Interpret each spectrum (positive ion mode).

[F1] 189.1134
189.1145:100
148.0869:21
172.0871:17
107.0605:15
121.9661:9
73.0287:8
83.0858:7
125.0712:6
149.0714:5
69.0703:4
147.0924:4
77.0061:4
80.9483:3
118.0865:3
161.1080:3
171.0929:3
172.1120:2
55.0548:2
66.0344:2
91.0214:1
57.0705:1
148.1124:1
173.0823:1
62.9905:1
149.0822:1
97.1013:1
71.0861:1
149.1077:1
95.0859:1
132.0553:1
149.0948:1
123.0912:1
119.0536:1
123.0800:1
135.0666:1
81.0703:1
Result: Ion formula C10H13N4+; adduct and structure open. (p = 0.98). Eluted at 589 s.
Peak formulas, by exact mass: 55.0548 C4H7+ | 57.0705 C4H9+ | 66.0344 C4H4N+ | 69.0703 C5H9+ | 81.0703 C6H9+ | 83.0858 C6H11+ | 95.0859 C7H11+ loss of C3H2N4 | 107.0605 C6H7N2+ loss of C4H6N2 | 123.0912 C7H11N2+ loss of C3H2N2 | 132.0553 C7H6N3+ loss of C3H7N | 135.0666 C6H7N4+ loss of C4H6 | 147.0924 C9H11N2+ loss of CH2N2 | 148.0869 C8H10N3+ loss of C2H3N | 149.0822 C7H9N4+ loss of C3H4 | 149.1077 C9H13N2+ loss of CN2 | 172.0871 C10H10N3+ loss of NH3 | 173.0823 C9H9N4+ loss of CH4 | 189.1145 C10H13N4+ precursor

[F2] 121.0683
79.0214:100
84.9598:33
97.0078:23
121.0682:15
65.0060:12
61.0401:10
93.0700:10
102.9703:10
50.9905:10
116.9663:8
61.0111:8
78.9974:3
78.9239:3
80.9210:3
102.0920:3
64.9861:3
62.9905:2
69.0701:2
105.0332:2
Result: Likely formula C5H12OS ([M+H]+, ion C5H13OS+). (p = 0.94). Eluted at 42 s.
Peak formulas, by exact mass: 50.9905 H3OS+ loss of C5H10 | 61.0111 C2H5S+ loss of C3H8O | 65.0060 CH5OS+ loss of C4H8 | 79.0214 C2H7OS+ loss of C3H6 | 121.0682 C5H13OS+ precursor

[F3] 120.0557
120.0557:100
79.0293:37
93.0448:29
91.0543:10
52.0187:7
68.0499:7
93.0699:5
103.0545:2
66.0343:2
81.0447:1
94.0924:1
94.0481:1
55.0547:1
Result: Ion formula C6H6N3+; adduct and structure open. (p = 1.00). Eluted at 5 s.
Peak formulas, by exact mass: 52.0187 C3H2N+ loss of C3H4N2 | 66.0343 C4H4N+ loss of C2H2N2 | 79.0293 C4H3N2+ loss of C2H3N | 93.0448 C5H5N2+ loss of HCN | 120.0557 C6H6N3+ precursor

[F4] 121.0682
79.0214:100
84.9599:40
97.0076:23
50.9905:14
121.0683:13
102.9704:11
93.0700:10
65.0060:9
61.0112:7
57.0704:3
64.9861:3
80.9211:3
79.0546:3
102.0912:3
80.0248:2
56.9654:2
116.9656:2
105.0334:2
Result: Likely formula C5H12OS ([M+H]+, ion C5H13OS+). (p = 0.95). Eluted at 21 s.
Peak formulas, by exact mass: 50.9905 H3OS+ loss of C5H10 | 61.0112 C2H5S+ loss of C3H8O | 65.0060 CH5OS+ loss of C4H8 | 79.0214 C2H7OS+ loss of C3H6 | 121.0683 C5H13OS+ precursor

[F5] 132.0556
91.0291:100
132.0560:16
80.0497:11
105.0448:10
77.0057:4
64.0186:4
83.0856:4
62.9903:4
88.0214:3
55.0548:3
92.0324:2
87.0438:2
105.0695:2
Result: Ion formula C7H6N3+; adduct and structure open. (p = 1.00). Eluted at 2 s.
Peak formulas, by exact mass: 64.0186 C4H2N+ loss of C3H4N2 | 91.0291 C5H3N2+ loss of C2H3N | 105.0448 C6H5N2+ loss of HCN | 132.0560 C7H6N3+ precursor

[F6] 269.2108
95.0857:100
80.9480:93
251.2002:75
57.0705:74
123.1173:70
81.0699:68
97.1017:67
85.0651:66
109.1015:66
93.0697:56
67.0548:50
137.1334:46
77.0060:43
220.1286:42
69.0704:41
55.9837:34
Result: Ion formula C16H29O3+; adduct and structure open. (p = 0.95). Eluted at 107 s.
Peak formulas, by exact mass: 57.0705 C4H9+ | 67.0548 C5H7+ | 69.0704 C5H9+ | 81.0699 C6H9+ | 85.0651 C5H9O+ | 93.0697 C7H9+ | 95.0857 C7H11+ | 97.1017 C7H13+ | 109.1015 C8H13+ | 123.1173 C9H15+ | 137.1334 C10H17+ | 251.2002 C16H27O2+ loss of H2O

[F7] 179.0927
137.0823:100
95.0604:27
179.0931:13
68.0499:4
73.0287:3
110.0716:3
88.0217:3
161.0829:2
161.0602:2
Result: Ion formula C8H11N4O+; adduct and structure open. (p = 1.00). Eluted at 4 s.
Peak formulas, by exact mass: 95.0604 C5H7N2+ loss of C3H4N2O | 137.0823 C6H9N4+ loss of C2H2O | 179.0931 C8H11N4O+ precursor

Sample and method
Instrument: Q Exactive
This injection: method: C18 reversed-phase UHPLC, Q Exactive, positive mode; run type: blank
Dataset: EMP 500 Metabolomics
